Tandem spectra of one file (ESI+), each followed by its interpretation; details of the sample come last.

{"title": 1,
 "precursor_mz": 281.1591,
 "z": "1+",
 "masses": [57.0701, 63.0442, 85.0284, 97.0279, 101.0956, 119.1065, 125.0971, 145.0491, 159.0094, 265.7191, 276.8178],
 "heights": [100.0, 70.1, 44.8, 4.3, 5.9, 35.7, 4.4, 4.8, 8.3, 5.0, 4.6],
 "label": ["C4H9+", "C2H7O2+", "C4H5O2+", "C5H5O2+", "C6H13O+", "C6H15O2+", "", "C6H9O4+", "", "", ""]}
Result: Ion C12H25O7+, likely [M+H]+ of C12H24O7; structure open. Class: Organooxygen compounds. Observed at 4.2 min.
Possible structures for C12H24O7 [M+H]+ (probability): 0.22 2-(2-butoxyethoxy)-6-(hydroxymethyl)oxane-3,4,5-triol, CCCCOCCOC1OC(CO)C(O)C(O)C1O (in silico); 0.78 none of these

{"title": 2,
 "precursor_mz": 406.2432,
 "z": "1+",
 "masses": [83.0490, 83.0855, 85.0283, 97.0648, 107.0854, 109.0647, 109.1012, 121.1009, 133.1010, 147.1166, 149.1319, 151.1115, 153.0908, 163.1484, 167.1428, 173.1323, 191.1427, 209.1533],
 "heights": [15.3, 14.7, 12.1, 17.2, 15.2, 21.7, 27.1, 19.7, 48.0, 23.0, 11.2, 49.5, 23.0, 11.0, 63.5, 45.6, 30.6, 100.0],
 "label": ["C5H7O+", "C6H11+", "C4H5O2+", "C6H9O+", "C8H11+", "C7H9O+", "C8H13+", "C9H13+", "C10H13+", "C11H15+", "C11H17+", "C10H15O+", "C9H13O2+", "C12H19+", "C11H19O+", "C13H17+", "C13H19O+", "C13H21O2+"]}
Result: Ion C19H36NO8+, likely [M+NH4]+ of C19H32O8; structure open. Class: Prenol lipids. Observed at 4.1 min.

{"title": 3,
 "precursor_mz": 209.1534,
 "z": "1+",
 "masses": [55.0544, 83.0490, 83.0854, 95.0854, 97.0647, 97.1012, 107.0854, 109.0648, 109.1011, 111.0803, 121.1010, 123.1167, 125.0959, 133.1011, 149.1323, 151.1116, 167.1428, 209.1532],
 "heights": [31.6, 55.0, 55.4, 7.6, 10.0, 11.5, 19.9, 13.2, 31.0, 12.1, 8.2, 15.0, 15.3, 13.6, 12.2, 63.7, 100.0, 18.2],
 "label": ["C4H7+", "C5H7O+", "C6H11+", "C7H11+", "C6H9O+", "C7H13+", "C8H11+", "C7H9O+", "C8H13+", "C7H11O+", "C9H13+", "C9H15+", "C8H13O+", "C10H13+", "C11H17+", "C10H15O+", "C11H19O+", "C13H21O2+ (precursor)"]}
Result: Ion formula C13H21O2+; adduct and structure open. Observed at 4.1 min.

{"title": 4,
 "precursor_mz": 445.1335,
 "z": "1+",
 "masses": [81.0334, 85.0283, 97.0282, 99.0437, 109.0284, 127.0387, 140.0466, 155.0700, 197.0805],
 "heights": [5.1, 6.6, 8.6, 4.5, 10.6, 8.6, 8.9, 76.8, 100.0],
 "label": ["C5H5O+", "C4H5O2+", "C5H5O2+", "C5H7O2+", "C6H5O2+", "C6H7O3+", "", "C8H11O3+", "C10H13O4+"]}
Result: Ion C19H25O12+, likely [M+H]+ of C19H24O12; structure open. Class: Organooxygen compounds. Observed at 4.6 min.
Possible structures for C19H24O12 [M+H]+ (probability): 0.20 COc1cc(C(C)=O)cc(OC)c1OC1OC(COC(=O)CC(=O)O)C(O)C(O)C1O (in silico); 0.80 none of these

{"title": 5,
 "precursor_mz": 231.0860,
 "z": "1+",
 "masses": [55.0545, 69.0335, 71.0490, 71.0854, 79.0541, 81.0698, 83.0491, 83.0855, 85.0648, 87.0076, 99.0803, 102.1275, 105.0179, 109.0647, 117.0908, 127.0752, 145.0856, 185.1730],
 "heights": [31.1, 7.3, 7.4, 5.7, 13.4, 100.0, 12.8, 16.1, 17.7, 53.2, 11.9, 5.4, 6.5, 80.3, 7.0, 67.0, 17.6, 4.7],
 "label": ["C4H7+", "C4H5O+", "C4H7O+", "C5H11+", "C6H7+", "C6H9+", "C5H7O+", "C6H11+", "C5H9O+", "C3H3O3+", "C6H11O+", "", "C3H5O4+", "C7H9O+", "C6H13O2+", "C7H11O2+", "C7H13O3+", ""]}
Result: Ion formula C10H15O6+; adduct and structure open. Observed at 4.7 min.

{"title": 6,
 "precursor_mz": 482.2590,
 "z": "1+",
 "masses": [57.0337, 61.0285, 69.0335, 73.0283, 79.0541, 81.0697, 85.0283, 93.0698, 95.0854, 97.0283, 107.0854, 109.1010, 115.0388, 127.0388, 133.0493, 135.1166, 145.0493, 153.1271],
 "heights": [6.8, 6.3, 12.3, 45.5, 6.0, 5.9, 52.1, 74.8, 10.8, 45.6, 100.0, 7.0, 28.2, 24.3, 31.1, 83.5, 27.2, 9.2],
 "label": ["C3H5O+", "C2H5O2+", "C4H5O+", "C3H5O2+", "C6H7+", "C6H9+", "C4H5O2+", "C7H9+", "C7H11+", "C5H5O2+", "C8H11+", "C8H13+", "C5H7O3+", "C6H7O3+", "C5H9O4+", "C10H15+", "C6H9O4+", "C10H17O+"]}
Result: Ion C21H40NO11+, likely [M+NH4]+ of C21H36O11; structure open. Class: Prenol lipids. Observed at 4.5 min.

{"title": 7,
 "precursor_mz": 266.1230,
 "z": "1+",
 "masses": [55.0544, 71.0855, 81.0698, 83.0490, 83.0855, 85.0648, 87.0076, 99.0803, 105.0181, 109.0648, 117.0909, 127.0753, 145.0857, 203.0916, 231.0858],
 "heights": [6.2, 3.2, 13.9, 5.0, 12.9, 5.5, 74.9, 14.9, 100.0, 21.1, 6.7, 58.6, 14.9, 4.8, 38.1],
 "label": ["C4H7+", "", "C6H9+", "C5H7O+", "C6H11+", "C5H9O+", "C3H3O3+", "C6H11O+", "C3H5O4+", "C7H9O+", "C6H13O2+", "C7H11O2+", "C7H13O3+", "C9H15O5+", "C10H15O6+"]}
Result: Ion formula C10H20NO7+; adduct and structure open. Observed at 4.7 min.

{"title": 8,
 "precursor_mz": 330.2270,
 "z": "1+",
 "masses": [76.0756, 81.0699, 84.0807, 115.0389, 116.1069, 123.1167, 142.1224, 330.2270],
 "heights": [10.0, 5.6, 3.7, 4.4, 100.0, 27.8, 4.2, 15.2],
 "label": ["C3H10NO+", "C6H9+", "", "C5H7O3+", "C6H14NO+", "C9H15+", "C8H16NO+", "C17H32NO5+ (precursor)"]}
Result: Ion C17H32NO5+, likely [M+H]+ of C17H31NO5; structure open. Class: Fatty Acyls. Observed at 4.3 min.
Possible structures for C17H31NO5 [M+H]+ (probability): 0.09 COCCN1C(C)(C)CC(OC(=O)CCCC(=O)O)CC1(C)C (in silico); 0.06 COCCN1C(C)(C)CC(OC(=O)CCC(=O)OC)CC1(C)C (in silico); 0.85 none of these

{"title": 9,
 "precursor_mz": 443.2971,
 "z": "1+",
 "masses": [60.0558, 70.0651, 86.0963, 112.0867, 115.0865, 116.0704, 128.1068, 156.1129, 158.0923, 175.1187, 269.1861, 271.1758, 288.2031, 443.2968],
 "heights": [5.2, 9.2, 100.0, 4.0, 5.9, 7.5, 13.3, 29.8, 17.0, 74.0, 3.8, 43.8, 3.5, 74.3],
 "label": ["", "C4H8N+", "C5H12N+", "C5H10N3+", "C5H11N2O+", "C5H10NO2+", "C7H14NO+", "C7H14N3O+", "C6H12N3O2+", "C6H15N4O2+", "", "C12H23N4O3+", "", "C20H39N6O5+ (precursor)"]}
Result: Ion C20H39N6O5+, likely [M+H]+ of C20H38N6O5; structure open. Observed at 4.4 min.
Possible structures for C20H38N6O5 [M+H]+ (probability): 0.30 Leupeptin acid, CC(=O)NC(CC(C)C)C(=O)NC(CC(C)C)C(=O)NC(CCCN=C(N)N)C(=O)O; 0.70 none of these

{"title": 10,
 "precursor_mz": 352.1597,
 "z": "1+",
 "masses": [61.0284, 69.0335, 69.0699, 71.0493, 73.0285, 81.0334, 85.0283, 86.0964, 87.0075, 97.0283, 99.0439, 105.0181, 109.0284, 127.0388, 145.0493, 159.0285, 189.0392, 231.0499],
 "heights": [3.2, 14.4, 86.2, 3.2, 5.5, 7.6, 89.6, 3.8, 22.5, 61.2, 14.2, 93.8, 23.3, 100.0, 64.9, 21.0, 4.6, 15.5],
 "label": ["", "C4H5O+", "C5H9+", "", "C3H5O2+", "C5H5O+", "C4H5O2+", "", "C3H3O3+", "C5H5O2+", "C5H7O2+", "C3H5O4+", "C6H5O2+", "C6H7O3+", "C6H9O4+", "C6H7O5+", "C7H9O6+", ""]}
Result: Ion C14H26NO9+, likely [M+NH4]+ of C14H22O9; structure open. Observed at 4.6 min.
Possible structures for C14H22O9 [M+NH4]+ (probability): 0.10 CC(C)=CCOC1OC(COC(=O)CC(=O)O)C(O)C(O)C1O (in silico); 0.04 C=CC(C)(C)OC1OC(COC(=O)CC(=O)O)C(O)C(O)C1O (in silico); 0.86 none of these

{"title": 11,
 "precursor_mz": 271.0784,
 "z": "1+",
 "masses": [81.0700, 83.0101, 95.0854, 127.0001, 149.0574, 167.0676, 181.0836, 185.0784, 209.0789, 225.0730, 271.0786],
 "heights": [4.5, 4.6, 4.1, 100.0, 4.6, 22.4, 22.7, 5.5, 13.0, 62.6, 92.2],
 "label": ["C6H9+", "C2H4NaO2+", "C7H11+", "C3H4NaO4+", "C7H10NaO2+", "C7H12NaO3+", "C8H14NaO3+", "C7H14NaO4+", "C9H14NaO4+", "C9H14NaO5+", "C10H16NaO7+ (precursor)"]}
Result: Ion C10H16NaO7+, likely [M+Na]+ of C10H16O7; structure open. Observed at 4.6 min.

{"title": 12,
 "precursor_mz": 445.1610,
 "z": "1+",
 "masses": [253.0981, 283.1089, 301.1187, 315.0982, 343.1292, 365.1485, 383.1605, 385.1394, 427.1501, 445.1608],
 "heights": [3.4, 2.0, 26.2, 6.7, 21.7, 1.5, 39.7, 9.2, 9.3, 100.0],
 "label": ["C10H18N2NaO2S+", "C11H20N2NaO3S+", "", "C11H20N2NaO5S+", "C13H24N2NaO5S+", "", "C16H28N2NaO5S+", "C15H26N2NaO6S+", "C17H28N2NaO7S+", "C17H30N2NaO8S+ (precursor)"]}
Result: Ion C17H30N2NaO8S+, likely [M+Na]+ of C17H30N2O8S; structure open. This ion alone may not settle the call. Observed at 4.0 min.

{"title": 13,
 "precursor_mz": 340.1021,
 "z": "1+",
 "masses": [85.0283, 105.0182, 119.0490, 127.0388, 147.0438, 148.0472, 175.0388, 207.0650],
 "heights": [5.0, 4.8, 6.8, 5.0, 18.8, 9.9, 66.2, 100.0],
 "label": ["C4H5O2+", "C3H5O4+", "C8H7O+", "C6H7O3+", "C9H7O2+", "", "C10H7O3+", "C11H11O4+"]}
Result: Ion formula C15H18NO8+; adduct and structure open. Observed at 4.4 min.

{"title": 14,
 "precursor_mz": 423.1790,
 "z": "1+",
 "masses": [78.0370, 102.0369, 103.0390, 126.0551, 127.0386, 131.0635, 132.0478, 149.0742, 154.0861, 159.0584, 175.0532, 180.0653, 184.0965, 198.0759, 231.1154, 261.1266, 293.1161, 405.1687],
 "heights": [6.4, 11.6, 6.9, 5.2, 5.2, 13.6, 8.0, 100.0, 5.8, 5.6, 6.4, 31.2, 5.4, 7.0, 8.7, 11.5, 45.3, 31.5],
 "label": ["C2H8NS+", "C4H8NS+", "C4H7O3+", "C6H8NO2+", "C6H7O3+", "C5H11N2S+", "C5H10NOS+", "C5H13N2OS+", "C8H12NO2+", "C6H11N2OS+", "", "C9H10NO3+", "C9H14NO3+", "C9H12NO4+", "C10H19N2O2S+", "C11H21N2O3S+", "C11H21N2O5S+", "C17H29N2O7S+"]}
Result: Ion C17H31N2O8S+, likely [M+H]+ of C17H30N2O8S; structure open. Observed at 4.0 min.
Possible structures for C17H30N2O8S [M+H]+ (probability): 0.11 CC(C)(CO)C(O)C(=O)NCCC(=O)NCCSC(=O)CC(O)CCC(=O)O; 0.05 CC(O)(CC(=O)O)CC(=O)SCCNC(=O)CCNC(=O)C(O)C(C)(C)CO (in silico); 0.84 none of these

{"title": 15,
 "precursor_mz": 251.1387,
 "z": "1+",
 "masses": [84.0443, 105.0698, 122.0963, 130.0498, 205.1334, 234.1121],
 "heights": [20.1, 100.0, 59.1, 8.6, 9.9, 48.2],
 "label": ["C4H6NO+", "C8H9+", "C8H12N+", "C5H8NO3+", "C12H17N2O+", "C13H16NO3+"]}
Result: Ion C13H19N2O3+, likely [M+H]+ of C13H18N2O3; structure open. Class: Carboxylic acids and derivatives. Observed at 4.0 min.
Possible structures for C13H18N2O3 [M+H]+ (probability): 0.23 2-amino-5-oxo-5-(2-phenylethylamino)pentanoic acid, NC(CCC(=O)NCCc1ccccc1)C(=O)O (in silico); 0.77 none of these

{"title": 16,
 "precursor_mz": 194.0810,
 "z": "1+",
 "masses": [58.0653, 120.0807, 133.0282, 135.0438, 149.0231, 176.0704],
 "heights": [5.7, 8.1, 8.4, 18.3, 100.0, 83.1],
 "label": ["C3H8N+", "C8H10N+", "C8H5O2+", "C8H7O2+", "C8H5O3+", "C10H10NO2+"]}
Result: Ion C10H12NO3+, likely [M+H]+ of C10H11NO3; structure open. Observed at 4.5 min.
Possible structures for C10H11NO3 [M+H]+ (probability): 0.10 2-(dimethylcarbamoyl)benzoic acid, CN(C)C(=O)c1ccccc1C(=O)O; 0.07 2-(ethylcarbamoyl)benzoic acid, CCNC(=O)c1ccccc1C(=O)O (in silico); 0.83 none of these

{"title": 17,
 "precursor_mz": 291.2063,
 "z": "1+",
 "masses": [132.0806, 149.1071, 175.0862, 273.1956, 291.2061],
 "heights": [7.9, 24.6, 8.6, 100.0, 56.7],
 "label": ["C9H10N+", "C9H13N2+", "C10H11N2O+", "C17H25N2O+", "C17H27N2O2+ (precursor)"]}
Result: Ion C17H27N2O2+, likely [M+H]+ of C17H26N2O2; structure open. Class: Pyridines and derivatives. Observed at 4.3 min.

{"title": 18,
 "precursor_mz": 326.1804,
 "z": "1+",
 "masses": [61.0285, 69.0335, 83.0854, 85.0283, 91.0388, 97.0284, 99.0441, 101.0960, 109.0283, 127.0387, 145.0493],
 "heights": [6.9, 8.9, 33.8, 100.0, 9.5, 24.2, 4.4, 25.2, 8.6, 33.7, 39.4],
 "label": ["C2H5O2+", "C4H5O+", "C6H11+", "C4H5O2+", "C3H7O3+", "C5H5O2+", "C5H7O2+", "C6H13O+", "C6H5O2+", "C6H7O3+", "C6H9O4+"]}
Result: Ion C13H28NO8+, likely [M+NH4]+ of C13H24O8; structure open. Class: Fatty Acyls. Observed at 4.5 min.

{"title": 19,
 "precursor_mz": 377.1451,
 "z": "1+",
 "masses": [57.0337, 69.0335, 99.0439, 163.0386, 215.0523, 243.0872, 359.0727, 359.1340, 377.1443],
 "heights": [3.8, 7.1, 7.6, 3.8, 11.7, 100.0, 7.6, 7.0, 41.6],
 "label": ["C3H5O+", "C4H5O+", "C5H7O2+", "", "", "C12H11N4O2+", "", "C17H19N4O5+", "C17H21N4O6+ (precursor)"]}
Result: Level 2: Riboflavin | C17H20N4O6 | [M+H]+ | Cc1cc2nc3c(=O)[nH]c(=O)nc-3n(CC(O)C(O)C(O)CO)c2cc1C. Belongs to Pteridines and derivatives. Observed at 4.1 min.

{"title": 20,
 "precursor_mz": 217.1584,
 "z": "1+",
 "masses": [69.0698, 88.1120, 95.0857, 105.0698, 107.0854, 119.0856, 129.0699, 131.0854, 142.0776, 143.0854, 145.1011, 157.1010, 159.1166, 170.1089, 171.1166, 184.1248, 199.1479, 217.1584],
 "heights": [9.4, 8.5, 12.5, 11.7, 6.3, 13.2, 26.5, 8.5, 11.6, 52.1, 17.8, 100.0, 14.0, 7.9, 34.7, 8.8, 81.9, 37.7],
 "label": ["C5H9+", "", "C7H11+", "C8H9+", "C8H11+", "C9H11+", "C10H9+", "C10H11+", "C11H10+•", "C11H11+", "C11H13+", "C12H13+", "C12H15+", "", "C13H15+", "", "C15H19+", "C15H21O+ (precursor)"]}
Result: Ion formula C15H21O+; adduct and structure open. Class: Prenol lipids. Observed at 4.2 min.

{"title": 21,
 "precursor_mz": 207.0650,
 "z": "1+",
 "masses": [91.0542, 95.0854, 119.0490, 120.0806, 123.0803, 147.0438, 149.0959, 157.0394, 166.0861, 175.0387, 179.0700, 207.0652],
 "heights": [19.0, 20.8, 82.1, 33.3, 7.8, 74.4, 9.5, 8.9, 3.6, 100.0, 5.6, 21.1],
 "label": ["C7H7+", "", "C8H7O+", "", "C8H11O+", "C9H7O2+", "", "", "", "C10H7O3+", "C10H11O3+", "C11H11O4+ (precursor)"]}
Result: Precursor ion composition C11H11O4+; no structure assigned. Observed at 4.2 min.

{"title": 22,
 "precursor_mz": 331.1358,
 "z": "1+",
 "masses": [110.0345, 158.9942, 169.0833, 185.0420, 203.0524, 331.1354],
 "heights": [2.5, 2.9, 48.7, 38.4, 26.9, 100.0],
 "label": ["", "", "C7H14NaO3+", "C6H10NaO5+", "C6H12NaO6+", "C13H24NaO8+ (precursor)"]}
Result: Ion C13H24NaO8+, likely [M+Na]+ of C13H24O8; structure open. Observed at 4.5 min.

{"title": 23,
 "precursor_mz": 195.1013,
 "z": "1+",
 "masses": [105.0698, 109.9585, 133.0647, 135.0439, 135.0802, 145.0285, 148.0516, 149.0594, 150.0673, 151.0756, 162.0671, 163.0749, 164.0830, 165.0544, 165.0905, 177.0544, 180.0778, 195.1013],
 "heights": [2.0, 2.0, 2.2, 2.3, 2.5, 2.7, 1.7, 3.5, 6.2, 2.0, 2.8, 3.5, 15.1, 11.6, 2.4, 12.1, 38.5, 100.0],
 "label": ["C8H9+", "", "C9H9O+", "C8H7O2+", "C9H11O+", "", "", "C9H9O2+", "C9H10O2+•", "C9H11O2+", "", "C10H11O2+", "C10H12O2+•", "C9H9O3+", "C10H13O2+", "", "C10H12O3+•", "C11H15O3+ (precursor)"]}
Result: Ion formula C11H15O3+; adduct and structure open. Observed at 4.6 min.

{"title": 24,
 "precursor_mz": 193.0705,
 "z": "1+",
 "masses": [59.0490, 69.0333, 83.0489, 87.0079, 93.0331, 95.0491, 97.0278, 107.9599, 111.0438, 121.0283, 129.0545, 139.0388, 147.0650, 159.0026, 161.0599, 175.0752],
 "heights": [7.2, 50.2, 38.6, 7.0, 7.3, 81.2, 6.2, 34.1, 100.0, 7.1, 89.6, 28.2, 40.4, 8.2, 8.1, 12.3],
 "label": ["", "C4H5O+", "C5H7O+", "C3H3O3+", "C6H5O+", "C6H7O+", "C5H5O2+", "", "C6H7O2+", "C7H5O2+", "C6H9O3+", "C7H7O3+", "C6H11O4+", "", "", ""]}
Result: Putatively Quinic acid (C7H12O6, [M+H]+): O=C(O)C1(O)CC(O)C(O)C(O)C1. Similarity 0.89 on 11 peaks. Observed at 4.2 min.

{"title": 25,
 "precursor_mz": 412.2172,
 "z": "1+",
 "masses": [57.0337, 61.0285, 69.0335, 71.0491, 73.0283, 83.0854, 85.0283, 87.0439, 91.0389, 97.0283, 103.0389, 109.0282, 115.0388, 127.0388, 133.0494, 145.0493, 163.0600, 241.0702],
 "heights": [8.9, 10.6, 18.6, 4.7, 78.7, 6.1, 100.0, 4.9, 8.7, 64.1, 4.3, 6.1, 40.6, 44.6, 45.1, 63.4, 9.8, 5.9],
 "label": ["C3H5O+", "C2H5O2+", "C4H5O+", "C4H7O+", "C3H5O2+", "C6H11+", "C4H5O2+", "", "C3H7O3+", "C5H5O2+", "C4H7O3+", "C6H5O2+", "C5H7O3+", "C6H7O3+", "C5H9O4+", "C6H9O4+", "C6H11O5+", ""]}
Result: Putatively 3-Hexenylvicianoside (C17H30O10, [M+NH4]+): O1CC(O)C(O)C(O)C1OCC1OC(OCCC=CCC)C(O)C(O)C1O Isomers are not excluded. (Fatty Acyls). Observed at 4.5 min.

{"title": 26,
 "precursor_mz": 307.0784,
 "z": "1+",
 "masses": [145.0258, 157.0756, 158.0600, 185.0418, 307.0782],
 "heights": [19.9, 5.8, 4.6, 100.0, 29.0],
 "label": ["C7H6NaO2+", "", "", "C6H10NaO5+", "C13H16NaO7+ (precursor)"]}
Result: Ion C13H16NaO7+, likely [M+Na]+ of C13H16O7; structure open. Class: Organooxygen compounds. Observed at 4.1 min.
Possible structures for C13H16O7 [M+Na]+ (probability): 0.28 Benzoyl-beta-D-glucoside, O=C(OC1OC(CO)C(O)C(O)C1O)c1ccccc1; 0.21 Helicin, O=Cc1ccccc1OC1OC(CO)C(O)C(O)C1O; 0.04 Helicid, O=Cc1ccc(OC2OC(CO)C(O)C(O)C2O)cc1; 0.47 none of these

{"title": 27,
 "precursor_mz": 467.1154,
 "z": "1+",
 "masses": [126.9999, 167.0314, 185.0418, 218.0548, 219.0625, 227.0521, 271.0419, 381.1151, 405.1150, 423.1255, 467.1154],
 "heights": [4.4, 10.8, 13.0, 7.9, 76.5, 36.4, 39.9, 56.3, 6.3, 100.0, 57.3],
 "label": ["C3H4NaO4+", "C6H8NaO4+", "C6H10NaO5+", "", "C10H12NaO4+", "C8H12NaO6+", "C9H12NaO8+", "C16H22NaO9+", "C18H22NaO9+", "C18H24NaO10+", "C19H24NaO12+ (precursor)"]}
Result: Ion C19H24NaO12+, likely [M+Na]+ of C19H24O12; structure open. Class: Organooxygen compounds. Observed at 4.5 min.

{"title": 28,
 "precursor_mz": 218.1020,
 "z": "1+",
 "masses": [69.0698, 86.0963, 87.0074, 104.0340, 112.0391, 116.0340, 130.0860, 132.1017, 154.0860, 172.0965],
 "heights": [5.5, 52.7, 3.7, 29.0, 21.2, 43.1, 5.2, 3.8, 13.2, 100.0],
 "label": ["C5H9+", "C5H12N+", "", "C3H6NO3+", "C5H6NO2+", "C4H6NO3+", "C6H12NO2+", "", "C8H12NO2+", "C8H14NO3+"]}
Result: Ion C9H16NO5+, likely [M+H]+ of C9H15NO5; structure open. Class: Carboxylic acids and derivatives. Observed at 4.4 min.
Possible structures for C9H15NO5 [M+H]+ (probability): 0.20 2-[(2-carboxyacetyl)amino]-4-methylpentanoic acid, CC(C)CC(NC(=O)CC(=O)O)C(=O)O (in silico); 0.80 none of these

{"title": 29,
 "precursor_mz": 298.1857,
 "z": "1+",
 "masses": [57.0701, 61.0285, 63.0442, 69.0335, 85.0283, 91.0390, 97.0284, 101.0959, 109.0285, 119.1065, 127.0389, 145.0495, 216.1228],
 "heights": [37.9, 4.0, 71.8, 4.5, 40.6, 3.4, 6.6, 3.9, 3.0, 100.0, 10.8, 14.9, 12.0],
 "label": ["C4H9+", "", "C2H7O2+", "C4H5O+", "C4H5O2+", "", "C5H5O2+", "", "", "C6H15O2+", "C6H7O3+", "C6H9O4+", "C10H18NO4+"]}
Result: Ion C12H28NO7+, likely [M+NH4]+ of C12H24O7; structure open. Class: Organooxygen compounds. Observed at 4.2 min.
Possible structures for C12H24O7 [M+NH4]+ (probability): 0.19 2-(2-butoxyethoxy)-6-(hydroxymethyl)oxane-3,4,5-triol, CCCCOCCOC1OC(CO)C(O)C(O)C1O (in silico); 0.81 none of these

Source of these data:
Species: Nicotiana benthamiana
Instrument: Q Exactive
Genotype: transient expression of CYP719A26
Title: Transient expression of SPS, KOMT1, and CYP719A26 from kava
Repository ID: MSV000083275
